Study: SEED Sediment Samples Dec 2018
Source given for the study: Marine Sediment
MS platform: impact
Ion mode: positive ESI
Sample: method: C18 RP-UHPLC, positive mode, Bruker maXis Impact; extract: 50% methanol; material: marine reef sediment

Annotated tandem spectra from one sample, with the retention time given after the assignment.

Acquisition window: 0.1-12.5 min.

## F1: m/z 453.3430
**major (>20%)** 100.1106 [C6H14N+]	209.1631 [C12H21N2O+]	210.1473 [C12H20NO2+]	435.3322	453.3424 [C24H45N4O4+ precursor]
**minor (<20%)** 83.0841	100.0742	101.1141	110.0580	111.0424 [C6H7O2+]	112.1101	117.1375	127.0858	128.0687 [C6H10NO2+]	139.0845 [C7H11N2O+]	140.0687 [C7H10NO2+]	166.1571	182.1521 [C11H20NO+]	183.1560	192.1360	211.1504	226.1895 [C12H24N3O+]	227.1752 [C17H23+]	228.1584 [C12H22NO3+]	308.2680 [C18H34N3O+ (loss of C6H11NO3)]	309.2554	326.2787	327.2825	335.2444	336.2272	337.2296	343.3070	417.3210	418.3222	436.3352	437.3371
Which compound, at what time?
Ion formula C24H45N4O4+; adduct and structure open. Likely class: Lactams. Retention 3.65 min.

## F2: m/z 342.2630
**major (>20%)** 81.0688 [C6H9+]	123.1152 [C9H15+]	140.1413 [C9H18N+]	342.2622 [C19H36NO4+ precursor]
**minor (<20%)** 58.0661	67.0541	69.0674	79.0528	82.0723	84.0797 [C5H10N+]	93.0682	95.0840 [C7H11+]	96.0866	97.0644	97.0992	102.0901	107.0842	111.1150	121.0997 [C9H13+]	124.1185	139.1102 [C9H15O+]	140.1122	141.1447	158.1512	184.1316	185.1154 [C10H17O3+ (loss of C9H19NO)]	186.1180	203.1266 [C10H19O4+ (loss of C9H17N)]
What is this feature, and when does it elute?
Ion formula C19H36NO4+; adduct and structure open. Likely class: Fatty Acyls. Retention 4.29 min.

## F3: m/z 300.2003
**major (>20%)** 89.0583 [C4H9O2+]	133.0843 [C6H13O3+ (loss of C6H17NO4)]
**minor (<20%)** 134.0886	151.0942	160.9194	161.0639	177.1094	195.1226	239.1493	283.1737 [C12H27O7+ (loss of NH3)]
Which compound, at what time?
Hexaethylene glycol, OCCOCCOCCOCCOCCOCCO; C12H26O7, [M+NH4]+. No standard was run. Likely class: Organooxygen compounds. Retention 2.70 min.
Ranked candidates for C12H26O7 [M+NH4]+: Hexaethylene glycol, OCCOCCOCCOCCOCCOCCO, p=94%; not listed, p=6%

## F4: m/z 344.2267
**major (>20%)** 89.0583 [C4H9O2+]	133.0840 [C6H13O3+]	177.1103
**minor (<20%)** 87.0431 [C4H7O2+]	90.0615	107.0677	134.0872	151.0945	161.0629	178.1124	183.0764	195.1217 [C8H19O5+ (loss of C6H15NO3)]	221.1360	239.1481	283.1727	327.1992	328.2029
What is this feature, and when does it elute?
Formula C14H30O8, ion [M+NH4]+. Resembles heptaethylene glycol (OCCOCCOCCOCCOCCOCCOCCO) but not peak for peak; possibly an isomer. (Organooxygen compounds). Retention 2.90 min.

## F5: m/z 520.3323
**major (>20%)** 89.0583 [C4H9O2+]	133.0841 [C6H13O3+]	177.1101 [C8H17O4+]
**minor (<20%)** 87.0430 [C4H7O2+]	90.0616	117.0887	131.0689 [C6H11O3+]	134.0875	135.0905	175.0932 [C8H15O4+]	178.1138	221.1368 [C10H21O5+]	239.1468	265.1618	271.1269	283.1724	309.1880	371.2273	415.2509	459.2790	503.3054	504.3083	520.3350
Identity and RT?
Neutral formula C22H46O12 ([M+NH4]+); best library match undecaethylene glycol, SMILES O(CCOCCO)CCOCCOCCOCCOCCOCCOCCOCCOCCO. Belongs to Organic oxygen compounds / Organooxygen compounds. Retention 3.42 min.

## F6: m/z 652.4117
**major (>20%)** 89.0584 [C4H9O2+]	133.0842 [C6H13O3+]	177.1104 [C8H17O4+]
**minor (<20%)** 87.0428 [C4H7O2+]	90.0625	117.0898 [C6H13O2+]	131.0685 [C6H11O3+]	134.0875	175.0943 [C8H15O4+]	178.1132	179.1235	219.1217	221.1363 [C10H21O5+]	222.1391	265.1622	309.1884	337.1681	353.2157	397.2413	415.2524	591.3599	635.3845	636.3882	637.3918	652.4109 [C28H62NO15+ precursor]
Identity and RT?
[M+NH4]+ of C28H58O15. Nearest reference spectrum HO-PEG14-OH, OCCOCCOCCOCCOCCOCCOCCOCCOCCOCCOCCOCCOCCOCCO; the fit is partial, so an isomer is as likely. Retention 3.65 min.

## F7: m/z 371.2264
**major (>20%)** 89.0585 [C4H9O2+]	133.0842 [C6H13O3+]
**minor (<20%)** 87.0427 [C4H7O2+]	90.0614	131.0681	134.0872	177.1107 [C8H17O4+ (loss of C8H18O5)]	178.1150	371.2236 [C16H35O9+ precursor]
Identity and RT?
Octaethylene glycol, OCCOCCOCCOCCOCCOCCOCCOCCO; C16H34O9, [M+H]+. No standard was run. Likely class: Organooxygen compounds. Retention 3.06 min.
Ranked candidates for C16H34O9 [M+H]+: Octaethylene glycol, OCCOCCOCCOCCOCCOCCOCCOCCO, p=92%; not listed, p=8%

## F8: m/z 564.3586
**major (>20%)** 89.0584 [C4H9O2+]	133.0841 [C6H13O3+]	177.1100 [C8H17O4+]
**minor (<20%)** 87.0431 [C4H7O2+]	90.0620	117.0895 [C6H13O2+]	131.0685 [C6H11O3+]	134.0873	175.0947 [C8H15O4+]	178.1136	219.1203	221.1361 [C10H21O5+]	265.1625 [C12H25O6+]	283.1725	293.1416	309.1888 [C14H29O7+]	327.2001	353.2140	459.2805	503.3047	547.3301 [C24H51O13+ (loss of NH3)]	548.3341	549.3403	564.3574 [C24H54NO13+ precursor]
What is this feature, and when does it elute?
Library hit: dodecaethylene glycol; C24H50O13; [M+NH4]+; C(COCCOCCOCCOCCOCCOCCOCCOCCO)OCCOCCOCCO. Class: Organic oxygen compounds > Organooxygen compounds. Retention 3.50 min.

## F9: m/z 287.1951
**major (>20%)** 100.1105 [C6H14N+ (loss of C8H13NO4)]	142.1210 [C8H16NO+ (loss of C6H11NO3)]	159.1472 [C8H19N2O+ (loss of C6H8O3)]	182.1532 [C11H20NO+ (loss of C3H7NO3)]	210.1471 [C12H20NO2+ (loss of C2H7NO2)]
**minor (<20%)** 72.0436 [C3H6NO+]	83.0478	83.0843 [C6H11+]	101.0593 [C5H9O2+ (loss of C9H18N2O2)]	101.1133	110.0612	111.0430 [C6H7O2+ (loss of C8H20N2O2)]	117.1363	140.0705	143.1210	160.1524	183.1559	209.1609	211.1514	227.1735	228.1583 [C12H22NO3+ (loss of C2H5NO)]	241.1890 [C13H25N2O2+ (loss of CH2O2)]	245.1821 [C12H25N2O3+ (loss of C2H2O)]	269.1850 [C14H25N2O3+ (loss of H2O)]
Identity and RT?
C14H27N2O4+; most likely C14H26N2O4 as [M+H]+. No structure assigned. Likely class: Fatty Acyls. Retention 3.16 min.
Ranked candidates for C14H26N2O4 [M+H]+: CC(=O)NCCCCCCNC(=O)CCCCC(=O)O (in silico), p=23%; not listed, p=77%

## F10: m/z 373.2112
**major (>20%)** 137.1307 [C10H17+]	149.0217 [C8H5O3+]	166.0484 [C8H8NO3+]	355.2007
**minor (<20%)** 72.0431	81.0688 [C6H9+]	95.0843 [C7H11+]	100.9730	101.0590	105.0317	111.0431	121.0247	129.0504	135.1146	138.1330	148.0378	150.0245	152.1435	154.1598	165.0660	167.0483	178.0500	202.0512	208.1675 [C13H22NO+ (loss of C8H7NO3)]	284.1617	297.9891	301.1894 [C18H25N2O2+ (loss of C3H4O2)]	302.1731 [C18H24NO3+ (loss of C3H5NO)]	319.1966	356.2088	373.2118 [C21H29N2O4+ precursor]
Annotation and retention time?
C21H29N2O4+; most likely C21H28N2O4 as [M+H]+. No structure assigned. Likely class: Benzene and substituted derivatives. Retention 4.80 min.

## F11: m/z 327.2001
**major (>20%)** 89.0586 [C4H9O2+]	133.0845 [C6H13O3+ (loss of C8H18O5)]
**minor (<20%)** 87.0431 [C4H7O2+]	90.0616	134.0884	177.1108 [C8H17O4+ (loss of C6H14O4)]	251.1388	283.1720	325.1728	327.1967 [C14H31O8+ precursor]
Identity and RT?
heptaethylene glycol, OCCOCCOCCOCCOCCOCCOCCO; C14H30O8, [M+H]+. No standard was run. Likely class: Organooxygen compounds. Retention 2.90 min.
Ranked candidates for C14H30O8 [M+H]+: heptaethylene glycol, OCCOCCOCCOCCOCCOCCOCCO, p=99%; not listed, p=1%

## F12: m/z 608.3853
**major (>20%)** 89.0586 [C4H9O2+]	133.0840 [C6H13O3+]	177.1104 [C8H17O4+]
**minor (<20%)** 87.0434 [C4H7O2+]	90.0621	103.0366	115.0740	117.0906 [C6H13O2+]	131.0677	134.0869	175.0930	178.1136	179.1225	219.1210 [C10H19O5+]	221.1365 [C10H21O5+]	222.1394	265.1619	309.1899	353.2126	397.2401	415.2555	459.2737	475.3262	491.2886	492.2956	493.2931	537.2964	547.3326	591.3586	592.3604	593.3640	594.3655	605.2800	606.2838	608.3834 [C26H58NO14+ precursor]
Annotation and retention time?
Level 3: C26H54O14 | [M+NH4]+ | HO-PEG13-OH or isomer | OCCOCCOCCOCCOCCOCCOCCOCCOCCOCCOCCOCCOCCO. Retention 3.60 min.

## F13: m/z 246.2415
**major (>20%)** 228.2300 [C14H30NO+ (loss of H2O)]	246.2410 [C14H32NO2+ precursor]
**minor (<20%)** 70.0644 [C4H8N+ (loss of C10H24O2)]	88.0747 [C4H10NO+ (loss of C10H22O)]	89.0766	102.0898 [C5H12NO+ (loss of C9H20O)]	106.0848 [C4H12NO2+ (loss of C10H20)]	158.9248	184.2038 [C12H26N+ (loss of C2H6O2)]	202.2159	229.2351	244.2038
What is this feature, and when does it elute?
Ion formula C14H32NO2+; adduct and structure open. Retention 4.68 min.
Ranked candidates: 2-[decyl(2-hydroxyethyl)amino]ethanol, CCCCCCCCCCN(CCO)CCO as [M+H]+, p=43%; Myristic acid, CCCCCCCCCCCCCC(=O)O as [M+NH4]+, p=12%; not listed, p=45%

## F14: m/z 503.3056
**major (>20%)** 89.0585 [C4H9O2+]	133.0842 [C6H13O3+]	177.1105 [C8H17O4+]
**minor (<20%)** 87.0428 [C4H7O2+]	90.0620	117.0895 [C6H13O2+]	131.0690 [C6H11O3+]	134.0877	175.0942 [C8H15O4+]	178.1138	221.1361 [C10H21O5+]
Identity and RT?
Level 2: undecaethylene glycol | C22H46O12 | [M+H]+ | C(COCCO)OCCOCCOCCOCCOCCOCCOCCOCCOCCO. Belongs to Organooxygen compounds. Retention 3.41 min.
